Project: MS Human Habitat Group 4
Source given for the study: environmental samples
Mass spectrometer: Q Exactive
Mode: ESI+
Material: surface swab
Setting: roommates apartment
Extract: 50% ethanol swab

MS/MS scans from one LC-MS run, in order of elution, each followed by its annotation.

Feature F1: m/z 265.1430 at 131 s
strong (>30%): 265.1428 [C15H21O4+ (precursor)] 193.0857 [C11H13O3+ loss of C4H8O] 111.0443 [C6H7O2+ loss of C9H14O2]
medium (5-30%): 249.1512 247.1325 [C15H19O3+ loss of H2O] 244.0852 229.1220 [C15H17O2+ loss of 2 H2O] 211.1118 [C15H15O+ loss of 3 H2O] 189.0909 [C12H13O2+ loss of C3H8O2] 187.1143 175.0752 [C11H11O2+ loss of C4H10O2] 161.0981 159.1166 [C12H15+ loss of C3H6O4] 159.0803 [C11H11O+ loss of C4H10O3] 155.1064 [C9H15O2+ loss of C6H6O2] 148.0603 147.0802 [C10H11O+ loss of C5H10O3] 145.1010 [C11H13+ loss of C4H8O4] 133.0647 [C9H9O+ loss of C6H12O3] 131.0855 [C10H11+ loss of C5H10O4] 130.0498 119.0857 [C9H11+ loss of C6H10O4] 109.0651 [C7H9O+ loss of C8H12O3] 105.0701 [C8H9+ loss of C7H12O4] 99.0444 [C5H7O2+ loss of C10H14O2] 95.0496 [C6H7O+ loss of C9H14O3] 93.0703 [C7H9+ loss of C8H12O4] 91.0546 [C7H7+ loss of C8H14O4]
Which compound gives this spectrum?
The ion is C15H21O4+. (p = 1.00)

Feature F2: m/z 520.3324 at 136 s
strong (>30%): 211.0963 133.0859 89.0602 [C4H9O2+]
medium (5-30%): 460.2824 459.2793 177.1120 [C8H17O4+] 134.0910 87.0446 [C4H7O2+]
weak (<5%): 447.3555 283.1792 221.1385 [C10H21O5+] 181.0518 178.1179 175.0989 131.0702 [C6H11O3+] 97.0298 90.0644 85.0290
Identity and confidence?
C22H46O12, [M+NH4]+: undecaethylene glycol or an isomer (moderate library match). OCCOCCOCCOCCOCCOCCOCCOCCOCCOCCOCCO. (Organic oxygen compounds > Organooxygen compounds)

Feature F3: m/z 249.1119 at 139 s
strong (>30%): 249.1118 [C14H17O4+ (precursor)]
medium (5-30%): 231.1013 [C14H15O3+ loss of H2O] 204.0778 [C12H12O3+•] 189.0909 [C12H13O2+ loss of C2H4O2] 187.0752 [C12H11O2+ loss of C2H6O2] 171.0801 [C12H11O+ loss of C2H6O3] 161.0959 [C11H13O+ loss of C3H4O3] 159.0803 [C11H11O+ loss of C3H6O3] 157.0647 [C11H9O+ loss of C3H8O3] 131.0855 [C10H11+ loss of C4H6O4] 129.0699 [C10H9+ loss of C4H8O4]
weak (<5%): 221.1167 [C13H17O3+ loss of CO] 219.1012 [C13H15O3+ loss of CH2O] 216.0778 [C13H12O3+•] 205.0835 203.0702 [C12H11O3+ loss of C2H6O] 199.0750 [C13H11O2+ loss of CH6O2] 190.0944 188.0790 173.0595 [C11H9O2+ loss of C3H8O2] 170.0721 [C12H10O+•] 160.0836 145.0648 [C10H9O+ loss of C4H8O3] 144.0568 143.0854 [C11H11+ loss of C3H6O4] 141.0696 [C11H9+ loss of C3H8O4] 128.0620 [C10H8+•] 91.0546 [C7H7+ loss of C7H10O4]
Which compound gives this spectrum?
The ion is C14H17O4+. May be an in-source fragment. (p = 1.00)

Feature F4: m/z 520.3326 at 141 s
strong (>30%): 133.0859 89.0602 [C4H9O2+ (*CCOCCO)]
medium (5-30%): 503.3056 [C22H47O12+ loss of NH3] 177.1119 [C8H17O4+ (*CCOCCOCCOCCO)] 134.0892 87.0445 [C4H7O2+]
weak (<5%): 504.3087 221.1380 [C10H21O5+ (*CCOCCOCCOCCOCCO)] 131.0703 [C6H11O3+] 90.0634
Which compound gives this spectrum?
C22H46O12, seen as [M+NH4]+. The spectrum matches undecaethylene glycol, C(COCCOCCOCCO)OCCOCCOCCOCCOCCOCCOCCO (MSI level 2). Belongs to Organooxygen compounds.

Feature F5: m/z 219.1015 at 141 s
strong (>30%): 219.1014 [C13H15O3+ (precursor)] 201.0908 [C13H13O2+ loss of H2O] 189.0908 [C12H13O2+ loss of CH2O] 174.0674 [C11H10O2+•]
medium (5-30%): 202.0943 191.1070 [C12H15O2+ loss of CO] 190.0942 186.0674 [C12H10O2+•] 175.0743 [C11H11O2+ loss of C2H4O] 169.0646 [C12H9O+ loss of CH6O2] 159.0803 [C11H11O+ loss of C2H4O2] 158.0725 157.0647 [C11H9O+ loss of C2H6O2] 141.0697 [C11H9+ loss of C2H6O3] 131.0855 [C10H11+ loss of C3H4O3] 129.0699 [C10H9+ loss of C3H6O3]
weak (<5%): 188.0832 187.0737 170.0719 163.0752 161.0960 160.0837 160.0520 145.0648 144.0569 132.0888 131.0491 91.0547
Best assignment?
The ion is C13H15O3+. May be an in-source fragment. (p = 1.00)

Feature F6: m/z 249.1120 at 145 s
strong (>30%): 249.1118 [C14H17O4+ (precursor)]
medium (5-30%): 231.1012 [C14H15O3+ loss of H2O] 204.0783 [C12H12O3+•] 189.0909 [C12H13O2+ loss of C2H4O2] 187.0752 [C12H11O2+ loss of C2H6O2] 161.0960 [C11H13O+ loss of C3H4O3] 159.0804 [C11H11O+ loss of C3H6O3] 157.0516 131.0856 [C10H11+ loss of C4H6O4] 129.0700 [C10H9+ loss of C4H8O4] 115.0755 [C6H11O2+ loss of C8H6O2] 91.0547 [C7H7+ loss of C7H10O4]
weak (<5%): 221.1169 [C13H17O3+ loss of CO] 219.1011 [C13H15O3+ loss of CH2O] 216.0783 [C13H12O3+•] 205.0842 188.0824 [C12H12O2+•] 171.0802 [C12H11O+ loss of C2H6O3] 160.0839 157.0666 145.0648 [C10H9O+ loss of C4H8O3] 143.0856 [C11H11+ loss of C3H6O4] 141.0697 [C11H9+ loss of C3H8O4] 119.0855 [C9H11+ loss of C5H6O4] 117.0911 [C6H13O2+ loss of C8H4O2] 105.0702 [C8H9+ loss of C6H8O4] 99.0455 95.0859 [C7H11+ loss of C7H6O4]
Best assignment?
The ion is C14H17O4+. May be an in-source fragment. (p = 1.00)

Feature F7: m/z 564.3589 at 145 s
strong (>30%): 133.0859 89.0602 [C4H9O2+ (*CCOCCO)]
medium (5-30%): 547.3317 [C24H51O13+ loss of NH3] 177.1120 [C8H17O4+ (*CCOCCOCCOCCO)] 134.0892 87.0446 [C4H7O2+]
weak (<5%): 548.3352 221.1381 [C10H21O5+ (*CCOCCOCCOCCOCCO)] 178.1155 175.0965 [C8H15O4+] 131.0703 [C6H11O3+] 90.0634
Best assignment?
Putatively dodecaethylene glycol (C24H50O13, [M+NH4]+): OCCOCCOCCOCCOCCOCCOCCOCCOCCOCCOCCOCCO. Belongs to Organooxygen compounds.

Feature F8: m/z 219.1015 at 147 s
strong (>30%): 219.1014 [C13H15O3+ (precursor)] 201.0909 [C13H13O2+ loss of H2O] 189.0908 [C12H13O2+ loss of CH2O] 174.0675 [C11H10O2+•]
medium (5-30%): 202.0946 191.1068 [C12H15O2+ loss of CO] 190.0945 186.0675 175.0744 [C11H11O2+ loss of C2H4O] 169.0645 [C12H9O+ loss of CH6O2] 161.0961 [C11H13O+ loss of C2H2O2] 159.0803 [C11H11O+ loss of C2H4O2] 157.0647 [C11H9O+ loss of C2H6O2] 141.0696 [C11H9+ loss of C2H6O3] 131.0856 [C10H11+ loss of C3H4O3] 129.0700 [C10H9+ loss of C3H6O3]
weak (<5%): 215.0586 175.0276 174.0896 170.0721 160.0840 158.0726 131.0493 105.0703 95.0859 91.0546 87.0444 81.0705
Which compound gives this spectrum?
The ion is C13H15O3+. (p = 1.00)

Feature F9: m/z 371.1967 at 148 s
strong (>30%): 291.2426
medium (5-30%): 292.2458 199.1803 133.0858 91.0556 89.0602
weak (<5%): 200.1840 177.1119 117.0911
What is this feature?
Unassigned.

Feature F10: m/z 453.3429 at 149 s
strong (>30%): 453.3427 [C24H45N4O4+ (precursor)] 435.3322 [C24H43N4O3+ loss of H2O]
medium (5-30%): 436.3351 336.2267 [C18H30N3O3+ loss of C6H15NO] 326.2797 [C18H36N3O2+ loss of C6H9NO2] 226.1910 [C12H24N3O+] 210.1488 [C12H20NO2+] 209.1646 [C12H21N2O+] 182.1535 [C11H20NO+] 181.0492 [C9H9O4+] 100.1124 [C6H14N+]
weak (<5%): 417.3212 [C24H41N4O2+ loss of 2 H2O] 337.2329 327.2842 228.1590 [C12H22NO3+] 227.1937 227.1749 [C12H23N2O2+] 211.1520 210.1680 147.0471 140.0704 [C7H10NO2+] 139.0864 [C7H11N2O+] 128.0705 [C6H10NO2+] 111.0446 [C6H7O2+] 101.1155 95.0161 89.0603 83.0861 [C6H11+]
Annotation?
The ion is C24H45N4O4+. Class: Lactams. (p = 1.00)

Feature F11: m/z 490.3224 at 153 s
strong (>30%): 147.1014 [C7H15O3+] 133.0859 103.0757 [C5H11O2+] 89.0601 [C4H9O2+]
medium (5-30%): 474.2978 473.2951 [C21H45O11+ loss of NH3] 429.1622 181.0495 [C9H9O4+] 177.1145 [C11H15NO+•] 177.0934 163.0774 137.0613 134.0893 127.0389 [C6H7O3+] 104.0802 103.0393 [C4H7O3+] 90.0645 87.0445 [C4H7O2+] 85.0289 [C4H5O2+]
weak (<5%): 490.3248 [C21H48NO11+ (precursor)] 447.3556 221.1414 151.0391 [C8H7O3+] 148.1068 145.0515 131.0718 117.0927 86.0978
Best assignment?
The ion is C21H48NO11+. Class: Organooxygen compounds. (p = 1.00)

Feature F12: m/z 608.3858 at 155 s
strong (>30%): 133.0859 89.0601 [C4H9O2+]
medium (5-30%): 591.3563 177.1119 [C8H17O4+] 134.0891 131.0703 87.0445 [C4H7O2+]
weak (<5%): 592.3618 283.1748 221.1377 [C10H21O5+] 181.0489 178.1151 175.0962 107.0705 90.0634
Which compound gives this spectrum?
C26H54O14, [M+NH4]+: HO-PEG13-OH or an isomer (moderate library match). OCCOCCOCCOCCOCCOCCOCCOCCOCCOCCOCCOCCOCCO

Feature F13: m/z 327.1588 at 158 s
strong (>30%): 163.0751 [C10H11O2+ loss of C10H12O2] 137.0595 [C8H9O2+ loss of C12H14O2] 133.0647 [C9H9O+ loss of C11H14O3]
medium (5-30%): 327.1583 [C20H23O4+ (precursor)] 295.1323 [C19H19O3+ loss of CH4O] 263.1060 [C18H15O2+ loss of C2H8O2] 164.0785 151.0751 [C9H11O2+ loss of C11H12O2] 145.0646 [C10H9O+ loss of C10H14O3] 138.0629 135.0803 [C9H11O+ loss of C11H12O3] 131.0491 [C9H7O+ loss of C11H16O3] 121.0648 [C8H9O+] 89.0601
weak (<5%): 296.1357 235.1113 203.1063 189.0906 175.0752 157.0646 149.0593 147.0802 134.0679 133.0856 109.0650 105.0700 103.0545 [C8H7+]
What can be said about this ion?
The ion is C20H23O4+. (p = 1.00)

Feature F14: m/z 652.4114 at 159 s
strong (>30%): 133.0859 89.0602 [C4H9O2+]
medium (5-30%): 635.3881 [C28H59O15+ loss of NH3] 177.1119 [C8H17O4+] 134.0892 87.0445 [C4H7O2+]
weak (<5%): 636.4021 447.3466 221.1418 181.0498 178.1176 175.0964 [C8H15O4+] 131.0703 [C6H11O3+] 107.0716 90.0644
What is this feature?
Tentative: HO-PEG14-OH (C28H58O15, [M+NH4]+), OCCOCCOCCOCCOCCOCCOCCOCCOCCOCCOCCOCCOCCOCCO, or a close isomer.

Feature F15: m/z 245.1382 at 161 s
strong (>30%): 245.1379 [C12H21O5+ (precursor)] 227.1273 [C12H19O4+ loss of H2O] 189.1119 [C9H17O4+ loss of C3H4O] 125.0961 [C8H13O+ loss of C4H8O4] 97.1015 [C7H13+ loss of C5H8O5]
medium (5-30%): 228.1309 190.1152 171.1013 [C9H15O3+ loss of C3H6O2] 153.0908 [C9H13O2+ loss of C3H8O3] 143.1065 [C8H15O2+ loss of C4H6O3] 135.0803 [C9H11O+ loss of C3H10O4] 126.0994 107.0857 [C8H11+ loss of C4H10O5] 98.1048 93.0702 [C7H9+ loss of C5H12O5] 83.0860 [C6H11+ loss of C6H10O5] 81.0703 [C6H9+ loss of C6H12O5] 79.0547 [C6H7+ loss of C6H14O5]
weak (<5%): 198.1850 172.1044 111.0806 109.1014 [C8H13+ loss of C4H8O5] 108.0891 83.0496
Which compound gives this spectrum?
The ion is C12H21O5+. (p = 0.99)

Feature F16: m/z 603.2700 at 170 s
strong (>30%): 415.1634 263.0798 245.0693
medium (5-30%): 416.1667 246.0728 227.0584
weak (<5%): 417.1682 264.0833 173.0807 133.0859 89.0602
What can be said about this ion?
No confident match or formula.

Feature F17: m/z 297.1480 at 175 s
strong (>30%): 133.0646 [C9H9O+ loss of C10H12O2] 107.0493 [C7H7O+ loss of C12H14O2]
medium (5-30%): 297.1469 [C19H21O3+ (precursor)] 279.1371 [C19H19O2+ loss of H2O] 261.1266 [C19H17O+ loss of 2 H2O] 237.0904 [C16H13O2+ loss of C3H8O] 223.0751 [C15H11O2+ loss of C4H10O] 211.0750 [C14H11O2+ loss of C5H10O] 191.1061 [C12H15O2+ loss of C7H6O] 177.0907 [C11H13O2+ loss of C8H8O] 134.0679 105.0701 [C8H9+ loss of C11H12O3]
weak (<5%): 280.1399 261.1843 251.1426 251.1058 238.0943 223.1104 199.0750 198.2213 193.1221 175.1115 133.1006 108.0526 99.0807 99.0443 81.0703
What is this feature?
The ion is C19H21O3+. (p = 1.00)

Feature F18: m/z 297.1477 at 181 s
strong (>30%): 297.1468 [C19H21O3+ (precursor)] 279.1373 [C19H19O2+ loss of H2O] 237.0906 [C16H13O2+ loss of C3H8O] 211.0752 [C14H11O2+ loss of C5H10O] 133.0647 [C9H9O+ loss of C10H12O2] 131.0491 [C9H7O+ loss of C10H14O2] 107.0494 [C7H7O+ loss of C12H14O2]
medium (5-30%): 280.1402 261.1268 [C19H17O+ loss of 2 H2O] 251.1061 [C17H15O2+ loss of C2H6O] 238.0942 225.0909 [C15H13O2+ loss of C4H8O] 223.0749 [C15H11O2+ loss of C4H10O] 213.0913 [C14H13O2+ loss of C5H8O] 199.0751 [C13H11O2+ loss of C6H10O] 198.2214 177.0908 [C11H13O2+ loss of C8H8O] 159.0803 [C11H11O+ loss of C8H10O2] 134.0682 132.1018 132.0574 [C9H8O+•] 123.0804 [C8H11O+ loss of C11H10O2] 121.0648 [C8H9O+ loss of C11H12O2] 105.0701 [C8H9+ loss of C11H12O3] 99.0808 [C6H11O+ loss of C13H10O2] 95.0859 [C7H11+] 91.0545 [C7H7+] 81.0704 [C6H9+]
What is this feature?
Ion C19H21O3+, likely [M+H]+ of C19H20O3; structure open. (p = 0.95)

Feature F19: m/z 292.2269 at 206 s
strong (>30%): 292.2265 [C18H30NO2+ (precursor)] 91.0546 [C7H7+]
medium (5-30%): 200.1642 [C11H22NO2+ loss of C7H8]
weak (<5%): 201.1675 92.0579
Which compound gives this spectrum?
Ion C18H30NO2+, likely [M]+ of C18H30NO2; structure open. Class: Benzene and substituted derivatives. (p = 0.95).
Candidates for C18H30NO2 [M]+, with the chance of each: 21% C[N+](C)(CCCCCCCCC(=O)O)Cc1ccccc1 (in silico) | 79% none of these

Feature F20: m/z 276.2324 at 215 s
strong (>30%): 276.2318 [C18H30NO+ (precursor)] 91.0547 [C7H7+ loss of C11H23NO]
medium (5-30%): 184.1695 [C11H22NO+ loss of C7H8]
weak (<5%): 202.1077 185.1728 173.1322 171.1259 159.1161 149.1326 145.1008 135.1165 133.1012 123.1169 [C9H15+ loss of C9H15NO] 121.1013 119.0857 109.1014 107.0859 [C8H11+ loss of C10H19NO] 105.0701 99.0445 95.0859 [C7H11+ loss of C11H19NO] 93.0702 [C7H9+ loss of C11H21NO] 92.0580 81.0704 [C6H9+ loss of C12H21NO]
What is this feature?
Ion C18H30NO+, likely [M]+ of C18H30NO; structure open. (p = 0.91).
Candidates for C18H30NO [M]+, with the chance of each: 21% CC(=O)CCCCCCC[N+](C)(C)Cc1ccccc1 (in silico) | 79% none of these

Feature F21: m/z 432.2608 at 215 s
strong (>30%): 245.1377 [C12H21O5+ loss of C9H17NO3] 227.1275 [C12H19O4+] 189.1120 [C9H17O4+] 170.1174 [C9H16NO2+] 125.0962 [C8H13O+]
medium (5-30%): 415.2527 414.2483 [C21H36NO7+ loss of H2O] 244.1542 [C12H22NO4+ loss of C9H16O4] 188.1281 [C9H18NO3+] 181.0520 171.1229 171.1038 153.0909 [C9H13O2+] 152.1068 [C9H14NO+] 142.1226 [C8H16NO+] 135.0804 [C9H11O+] 133.0860 124.1122 [C8H14N+] 123.0441 [C7H7O2+] 107.0858 [C8H11+] 97.1015 [C7H13+] 89.0602 [C4H9O2+] 83.0861 [C6H11+] 79.0548 [C6H7+]
weak (<5%): 246.1415 95.0859 [C7H11+] 93.0703 [C7H9+] 81.0703 [C6H9+]
What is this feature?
Ion C21H38NO8+, likely [M+H]+ of C21H37NO8; structure open. (p = 0.92)

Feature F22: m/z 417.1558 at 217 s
strong (>30%): 191.0700 [C11H11O3+] 181.0493 [C9H9O4+] 167.0701 [C9H11O3+]
medium (5-30%): 417.1614 387.1430 [C21H23O7+ loss of CH2O] 383.2064 330.1082 235.0960 [C13H15O4+ loss of C9H10O4] 233.0805 [C13H13O4+ loss of C9H12O4] 227.1310 205.0890 192.0737 182.0529 173.0596 [C11H9O2+] 168.0737 163.0753 [C10H11O2+] 145.0646 [C10H9O+] 131.0508 125.0962 [C8H13O+] 107.0859 [C8H11+] 99.0444 [C5H7O2+] 95.0860 [C7H11+] 89.0602 [C4H9O2+] 81.0704 [C6H9+]
weak (<5%): 109.1015 [C8H13+] 109.0650 [C7H9O+] 107.0494 [C7H7O+] 97.1027
Which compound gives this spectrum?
The ion is C22H25O8+. (p = 0.96)
